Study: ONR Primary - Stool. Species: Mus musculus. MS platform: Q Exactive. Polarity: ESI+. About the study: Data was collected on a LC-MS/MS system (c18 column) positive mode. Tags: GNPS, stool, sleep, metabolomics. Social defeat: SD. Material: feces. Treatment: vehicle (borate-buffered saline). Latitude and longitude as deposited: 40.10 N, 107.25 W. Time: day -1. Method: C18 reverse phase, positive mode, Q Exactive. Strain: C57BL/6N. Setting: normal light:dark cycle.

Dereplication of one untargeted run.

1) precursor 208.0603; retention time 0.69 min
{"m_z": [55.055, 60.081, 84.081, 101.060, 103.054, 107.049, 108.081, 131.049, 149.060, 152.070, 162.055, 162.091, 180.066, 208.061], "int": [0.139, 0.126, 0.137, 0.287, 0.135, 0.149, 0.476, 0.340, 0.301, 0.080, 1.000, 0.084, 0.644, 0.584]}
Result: Ion formula C10H10NO4+; adduct and structure open. Estimated probability 0.99.
Peak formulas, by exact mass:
- 55.055: C4H7+
- 103.054: C8H7+
- 107.049: C7H7O+
- 108.081: C7H10N+
- 131.049: C9H7O+
- 149.060: C9H9O2+
- 152.070: C8H10NO2+
- 162.055: C9H8NO2+
- 180.066: C9H10NO3+
- 208.061: C10H10NO4+ precursor

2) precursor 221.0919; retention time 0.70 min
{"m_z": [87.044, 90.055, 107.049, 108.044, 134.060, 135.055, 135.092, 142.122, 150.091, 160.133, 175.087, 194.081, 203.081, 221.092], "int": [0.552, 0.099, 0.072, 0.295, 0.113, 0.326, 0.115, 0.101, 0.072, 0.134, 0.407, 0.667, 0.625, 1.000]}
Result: Ion formula C11H13N2O3+; adduct and structure open. Estimated probability 0.99.
Peak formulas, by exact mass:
- 87.044: C4H7O2+
- 90.055: C3H8NO2+
- 107.049: C7H7O+
- 108.044: C6H6NO+
- 134.060: C8H8NO+
- 135.055: C7H7N2O+
- 135.092: C8H11N2+
- 150.091: C9H12NO+
- 175.087: C10H11N2O+
- 194.081: C10H12NO3+
- 203.081: C11H11N2O2+
- 221.092: C11H13N2O3+ precursor

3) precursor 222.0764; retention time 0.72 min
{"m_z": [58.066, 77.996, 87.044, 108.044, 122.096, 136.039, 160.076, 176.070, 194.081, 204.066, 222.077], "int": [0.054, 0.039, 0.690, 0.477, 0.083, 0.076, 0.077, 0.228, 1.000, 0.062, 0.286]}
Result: Ion formula C11H12NO4+; adduct and structure open. Estimated probability 0.99.
Peak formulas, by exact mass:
- 58.066: C3H8N+
- 87.044: C4H7O2+
- 108.044: C6H6NO+
- 122.096: C8H12N+
- 136.039: C7H6NO2+
- 160.076: C10H10NO+
- 176.070: C10H10NO2+
- 194.081: C10H12NO3+
- 204.066: C11H10NO3+
- 222.077: C11H12NO4+ precursor

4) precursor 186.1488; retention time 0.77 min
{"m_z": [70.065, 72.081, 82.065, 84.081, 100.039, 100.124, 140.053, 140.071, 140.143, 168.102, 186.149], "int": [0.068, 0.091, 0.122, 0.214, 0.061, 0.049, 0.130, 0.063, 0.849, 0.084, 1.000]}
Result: C10H20NO2+; most likely C10H19NO2 as [M+H]+. No structure assigned. Class: Carboxylic acids and derivatives. Estimated probability 0.96.
Peak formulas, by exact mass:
- 70.065: C4H8N+
- 72.081: C4H10N+
- 82.065: C5H8N+
- 84.081: C5H10N+
- 100.039: C4H6NO2+
- 140.143: C9H18N+
- 186.149: C10H20NO2+ precursor

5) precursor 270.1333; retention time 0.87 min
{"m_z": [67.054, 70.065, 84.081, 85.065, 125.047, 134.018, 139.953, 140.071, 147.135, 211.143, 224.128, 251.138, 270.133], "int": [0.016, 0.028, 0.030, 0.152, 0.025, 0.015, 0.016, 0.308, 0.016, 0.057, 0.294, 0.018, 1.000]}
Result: Tentative composition C13H20NO5+. Estimated probability 0.82.
Peak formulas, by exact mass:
- 67.054: C5H7+
- 70.065: C4H8N+
- 84.081: C5H10N+
- 85.065: C5H9O+
- 140.071: C7H10NO2+
- 224.128: C12H18NO3+
- 270.133: C13H20NO5+ precursor
